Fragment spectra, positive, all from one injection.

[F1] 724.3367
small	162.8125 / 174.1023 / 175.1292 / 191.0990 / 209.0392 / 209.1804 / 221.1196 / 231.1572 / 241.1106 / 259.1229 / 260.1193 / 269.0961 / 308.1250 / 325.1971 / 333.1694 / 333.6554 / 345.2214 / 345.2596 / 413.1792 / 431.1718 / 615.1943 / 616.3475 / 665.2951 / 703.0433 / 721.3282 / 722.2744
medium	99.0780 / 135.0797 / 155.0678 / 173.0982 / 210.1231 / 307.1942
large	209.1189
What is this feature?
Composition C32H54NO17+; not identified further. This ion alone may not settle the call. (p = 0.93). tR 5.3 min.
Peaks:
- 413.1792 = C20H29O9+
- 345.2596 = C26H33+
- 345.2214 = C25H29O+
- 333.1694 = C19H25O5+
- 325.1971 = C25H25+
- 269.0961 = C20H13O+
- 231.1572 = C12H23O4+
- 135.0797 = C9H11O+

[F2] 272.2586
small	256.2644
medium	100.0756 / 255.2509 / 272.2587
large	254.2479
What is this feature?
Ion C16H34NO2+, likely [M+H]+ of C16H33NO2; structure open. (p = 0.79). tR 5.1 min.
Ranked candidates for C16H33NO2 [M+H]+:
- CCCCCCCCCCCCN1CCOC(O)C1 (in silico) 0.11
- none of these 0.89
Peaks:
- 272.2587 = C16H34NO2+ precursor
- 254.2479 = C16H32NO+
- 100.0756 = C5H10NO+

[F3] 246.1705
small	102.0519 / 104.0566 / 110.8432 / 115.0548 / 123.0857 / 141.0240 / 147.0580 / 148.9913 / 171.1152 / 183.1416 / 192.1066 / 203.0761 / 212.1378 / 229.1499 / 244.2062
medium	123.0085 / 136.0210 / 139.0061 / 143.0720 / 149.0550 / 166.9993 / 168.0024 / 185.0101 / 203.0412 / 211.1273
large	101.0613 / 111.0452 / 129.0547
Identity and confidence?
Composition C12H24NO4+; not identified further. (p = 0.94). tR 4.6 min.
Peaks:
- 129.0547 = C6H9O3+
- 115.0548 = C9H7+
- 111.0452 = C6H7O2+

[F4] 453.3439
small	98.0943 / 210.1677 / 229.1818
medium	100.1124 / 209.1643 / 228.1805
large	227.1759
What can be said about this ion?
Composition C24H45N4O4+; not identified further. (p = 0.91). tR 1.3 min.
Peaks:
- 227.1759 = C12H23N2O2+
- 209.1643 = C12H21N2O+
- 100.1124 = C6H14N+

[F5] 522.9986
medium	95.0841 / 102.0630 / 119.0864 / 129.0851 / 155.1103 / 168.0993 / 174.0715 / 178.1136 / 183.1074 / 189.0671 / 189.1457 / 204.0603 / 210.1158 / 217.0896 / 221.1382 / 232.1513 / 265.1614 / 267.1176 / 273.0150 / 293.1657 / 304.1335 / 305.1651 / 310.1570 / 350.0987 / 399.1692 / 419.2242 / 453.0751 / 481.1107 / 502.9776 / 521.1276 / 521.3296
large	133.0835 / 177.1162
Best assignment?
Unknown. tR 4.0 min.

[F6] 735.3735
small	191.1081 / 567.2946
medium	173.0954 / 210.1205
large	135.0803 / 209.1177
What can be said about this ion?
Ion C42H55O11+, likely [M+H]+ of C42H54O11; structure open. (p = 0.96). tR 5.1 min.
Ranked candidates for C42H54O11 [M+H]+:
- CC(C)(c1ccc(OCC(O)CO)cc1)c1ccc(OCC(O)COCC(O)COc2ccc(C(C)(C)c3ccc(OCC(O)CO)cc3)cc2)cc1 (in silico) 0.20
- CC(C)(c1ccc(OCC(O)CO)cc1)c1ccc(OCC(O)COC(CO)COc2ccc(C(C)(C)c3ccc(OCC(O)CO)cc3)cc2)cc1 0.12
- none of these 0.68
Peaks:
- 567.2946 = C33H43O8+
- 209.1177 = C12H17O3+
- 191.1081 = C12H15O2+
- 173.0954 = C12H13O+
- 135.0803 = C9H11O+

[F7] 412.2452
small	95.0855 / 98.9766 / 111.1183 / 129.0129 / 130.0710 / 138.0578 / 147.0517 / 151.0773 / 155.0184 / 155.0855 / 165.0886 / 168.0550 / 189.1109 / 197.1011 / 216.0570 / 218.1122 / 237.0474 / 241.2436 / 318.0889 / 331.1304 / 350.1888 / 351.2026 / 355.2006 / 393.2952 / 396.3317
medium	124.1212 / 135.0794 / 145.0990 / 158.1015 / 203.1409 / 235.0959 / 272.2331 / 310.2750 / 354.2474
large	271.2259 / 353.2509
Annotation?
Lipid: LPE 13:0 (C18H38NO7P, [M+H]+). tR 5.2 min.
Peaks:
- 271.2259 = C16H31O3+
- 189.1109 = C9H17O4+
- 155.0855 = C12H11+
- 135.0794 = C9H11O+
- 95.0855 = C7H11+

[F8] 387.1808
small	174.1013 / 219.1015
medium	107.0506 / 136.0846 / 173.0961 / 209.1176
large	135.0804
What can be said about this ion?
Composition C22H27O6+; not identified further. (p = 0.98). tR 4.4 min.
Ranked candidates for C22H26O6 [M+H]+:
- CC(C)(c1ccc(OCC(O)COC=O)cc1)c1ccc(OCC2CO2)cc1 0.13
- CC(C)(c1ccc(OCC(O)CO)cc1)c1ccc(OCC2CC(=O)O2)cc1 (in silico) 0.04
- none of these 0.83
Peaks:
- 219.1015 = C13H15O3+
- 209.1176 = C12H17O3+
- 173.0961 = C12H13O+
- 135.0804 = C9H11O+

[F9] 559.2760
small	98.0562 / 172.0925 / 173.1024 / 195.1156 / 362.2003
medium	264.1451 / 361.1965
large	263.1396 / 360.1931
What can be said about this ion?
Ion C28H39N4O8+, likely [M+H]+ of C28H38N4O8; structure open. (p = 0.97). tR 3.7 min.
Ranked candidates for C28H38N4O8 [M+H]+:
- CC(C)C(NC(=O)CCC(=O)O)C(=O)N1CCCC1C(=O)N1CCCC1C(=O)NC(Cc1ccccc1)C(=O)O (in silico) 0.14
- none of these 0.86
Peaks:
- 263.1396 = C14H19N2O3+
- 195.1156 = C15H15+
- 173.1024 = C6H13N4O2+

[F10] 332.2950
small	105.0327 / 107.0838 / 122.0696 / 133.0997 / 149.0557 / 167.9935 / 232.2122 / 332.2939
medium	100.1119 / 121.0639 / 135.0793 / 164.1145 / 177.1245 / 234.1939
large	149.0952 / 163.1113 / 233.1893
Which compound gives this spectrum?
Ion C22H38NO+, likely [M+H]+ of C22H37NO; structure open. (p = 0.95). tR 5.6 min.
Peaks:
- 332.2939 = C22H38NO+ precursor
- 233.1893 = C16H25O+
- 163.1113 = C11H15O+
- 149.0952 = C10H13O+
- 135.0793 = C9H11O+
- 133.0997 = C10H13+
- 121.0639 = C8H9O+
- 105.0327 = C7H5O+
- 100.1119 = C6H14N+

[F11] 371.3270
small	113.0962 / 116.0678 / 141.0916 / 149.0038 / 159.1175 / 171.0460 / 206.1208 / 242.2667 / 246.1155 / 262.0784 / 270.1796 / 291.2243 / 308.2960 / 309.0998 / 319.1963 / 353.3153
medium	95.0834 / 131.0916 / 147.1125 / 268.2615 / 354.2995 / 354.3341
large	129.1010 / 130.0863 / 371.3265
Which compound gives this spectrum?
Composition C21H43N2O3+; not identified further. (p = 0.99). tR 5.5 min.
Peaks:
- 371.3265 = C21H43N2O3+ precursor
- 354.2995 = C21H40NO3+
- 353.3153 = C21H41N2O2+
- 308.2960 = C20H38NO+
- 268.2615 = C17H34NO+
- 159.1175 = C12H15+
- 147.1125 = C6H15N2O2+
- 141.0916 = C8H13O2+
- 130.0863 = C6H12NO2+
- 129.1010 = C6H13N2O+
- 113.0962 = C7H13O+

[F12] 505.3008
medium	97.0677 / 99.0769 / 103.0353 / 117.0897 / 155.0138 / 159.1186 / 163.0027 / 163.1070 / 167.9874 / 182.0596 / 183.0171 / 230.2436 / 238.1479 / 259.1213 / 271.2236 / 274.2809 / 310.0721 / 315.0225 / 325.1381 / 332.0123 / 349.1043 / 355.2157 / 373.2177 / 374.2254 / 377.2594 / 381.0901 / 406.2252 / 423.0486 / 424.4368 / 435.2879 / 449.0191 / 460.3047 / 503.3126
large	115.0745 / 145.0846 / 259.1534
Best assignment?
Not annotated. tR 4.9 min.

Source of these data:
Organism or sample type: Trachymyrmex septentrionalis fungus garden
Acquired on: maXis
Preparation in this study: Fungus gardens extracted with dichloromethane:methanol 2:1; UltiMate 3000 UPLC, Kinetex C18 1.7 um 50x2.1 mm column, maXis Q-TOF, ESI positive.
Latitude and longitude as deposited: 33.01 N, 81.90 W
Method: reverse phase C18, ESI positive, maXis Q-TOF
Material: fungus garden
Extract: dichloromethane-methanol 2:1
Title: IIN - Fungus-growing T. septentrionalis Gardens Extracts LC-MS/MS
